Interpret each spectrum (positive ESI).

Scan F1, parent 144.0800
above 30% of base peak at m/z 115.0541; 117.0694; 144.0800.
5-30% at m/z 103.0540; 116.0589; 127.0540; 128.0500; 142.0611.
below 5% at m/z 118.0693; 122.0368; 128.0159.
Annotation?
Fragment formulas: 128.0500 C9H6N+, 127.0540 C10H7+, 117.0694 C9H9+, 115.0541 C9H7+, 103.0540 C8H7+. Ion formula C10H10N+; adduct and structure open. Elutes at 475 s.

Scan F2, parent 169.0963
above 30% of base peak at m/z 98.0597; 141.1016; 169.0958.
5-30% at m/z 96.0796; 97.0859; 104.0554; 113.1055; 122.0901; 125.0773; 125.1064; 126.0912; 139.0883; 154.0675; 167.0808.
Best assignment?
Main product ions: 141.1016 C7H13N2O+, 126.0912 C7H12NO+, 125.1064 C7H13N2+, 98.0597 C5H8NO+, 96.0796 C6H10N+. Likely formula C8H12N2O2 ([M+H]+, ion C8H13N2O2+). Elutes at 186 s.
Possible structures for C8H12N2O2 [M+H]+ (probability): Cyclo(-Ala-Pro), CC1N=C(O)C2CCCN2C1=O: 49% | 3-methyl-6-propan-2-ylidenepiperazine-2,5-dione, CC(C)=C1NC(=O)C(C)NC1=O: 15% | other: 36%

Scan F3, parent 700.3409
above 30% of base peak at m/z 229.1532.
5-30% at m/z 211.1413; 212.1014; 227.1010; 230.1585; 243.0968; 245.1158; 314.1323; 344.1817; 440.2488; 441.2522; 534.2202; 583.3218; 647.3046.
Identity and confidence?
Best formula C38H43F2N7O4 as [M+H]+; not identified further. Elutes at 329 s.

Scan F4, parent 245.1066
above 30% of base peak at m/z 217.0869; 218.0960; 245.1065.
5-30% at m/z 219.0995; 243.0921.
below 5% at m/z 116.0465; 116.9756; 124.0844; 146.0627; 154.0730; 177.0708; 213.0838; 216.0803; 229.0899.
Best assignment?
Likely formula C17H12N2 ([M+H]+, ion C17H13N2+). Elutes at 478 s.

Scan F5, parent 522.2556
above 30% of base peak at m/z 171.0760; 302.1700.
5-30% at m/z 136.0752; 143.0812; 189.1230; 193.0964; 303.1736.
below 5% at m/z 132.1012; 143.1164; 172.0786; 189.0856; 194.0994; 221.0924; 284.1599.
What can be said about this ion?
Main product ions: 302.1700 C13H24N3O5+, 193.0964 C10H13N2O2+, 171.0760 C7H11N2O3+. Likely formula C24H35N5O8 ([M+H]+, ion C24H36N5O8+). Likely class: Carboxylic acids and derivatives. Elutes at 252 s.

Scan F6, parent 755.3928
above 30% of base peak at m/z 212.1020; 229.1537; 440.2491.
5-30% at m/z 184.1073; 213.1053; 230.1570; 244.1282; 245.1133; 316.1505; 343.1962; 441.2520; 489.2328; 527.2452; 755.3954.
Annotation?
Assigned ions: 229.1537 C11H21N2O3+, 212.1020 C9H14N3O3+, 184.1073 C8H14N3O2+. Likely formula C33H54N8O12 ([M+H]+, ion C33H55N8O12+). Elutes at 266 s.

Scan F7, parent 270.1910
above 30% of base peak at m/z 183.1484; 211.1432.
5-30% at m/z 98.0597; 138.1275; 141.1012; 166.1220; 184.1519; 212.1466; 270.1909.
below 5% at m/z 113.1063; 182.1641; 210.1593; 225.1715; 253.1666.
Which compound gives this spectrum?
Likely formula C12H23N5O2 ([M+H]+, ion C12H24N5O2+). Likely class: Carboxylic acids and derivatives. Elutes at 186 s.
Possible structures for C12H23N5O2 [M+H]+ (probability): cyclo(L-Leu-Arg), CC(C)CC1NC(=O)C(CCCNC(=N)N)NC1=O: 44% | CCC(C)C1NC(=O)C(CCCNC(=N)N)NC1=O (in silico): 7% | other: 49%

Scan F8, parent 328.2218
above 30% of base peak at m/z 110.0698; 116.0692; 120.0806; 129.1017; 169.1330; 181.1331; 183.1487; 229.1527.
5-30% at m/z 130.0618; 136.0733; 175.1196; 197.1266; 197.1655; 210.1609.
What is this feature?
Main product ions: 183.1487 C10H19N2O+, 169.1330 C9H17N2O+, 129.1017 C6H13N2O+. Likely formula C16H29N3O4 ([M+H]+, ion C16H30N3O4+). Elutes at 252 s.

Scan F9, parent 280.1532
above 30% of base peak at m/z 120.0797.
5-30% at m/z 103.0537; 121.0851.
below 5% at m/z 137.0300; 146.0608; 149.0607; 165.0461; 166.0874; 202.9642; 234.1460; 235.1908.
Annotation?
Fragment formulas: 120.0797 C8H10N+, 103.0537 C8H7+. Ion formula C15H22NO4+; adduct and structure open. Likely class: Carboxylic acids and derivatives. Elutes at 465 s.

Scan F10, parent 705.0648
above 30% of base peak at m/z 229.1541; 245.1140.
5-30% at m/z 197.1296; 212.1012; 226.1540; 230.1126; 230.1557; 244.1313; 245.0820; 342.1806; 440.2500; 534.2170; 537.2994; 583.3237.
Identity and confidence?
Formula only (level 4): C26H30BrF3N2O10, [M+K]+. Elutes at 376 s.

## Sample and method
Organism: Cutibacterium acnes and Staphylococcus aureus
Acquired on: maXis
Preparation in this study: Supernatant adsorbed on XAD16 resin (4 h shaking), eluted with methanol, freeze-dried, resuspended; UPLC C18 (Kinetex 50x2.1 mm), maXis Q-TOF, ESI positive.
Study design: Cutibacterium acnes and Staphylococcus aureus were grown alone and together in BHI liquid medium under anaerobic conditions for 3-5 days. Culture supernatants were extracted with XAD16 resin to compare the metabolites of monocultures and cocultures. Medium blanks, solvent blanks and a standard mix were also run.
This injection: setting: anaerobic culture; medium: BHI liquid medium; strain: KPA171202 and JE2; method: C18 reversed phase, ESI positive, maXis Q-TOF; material: culture supernatant XAD16 extract; treatment: coculture
Title: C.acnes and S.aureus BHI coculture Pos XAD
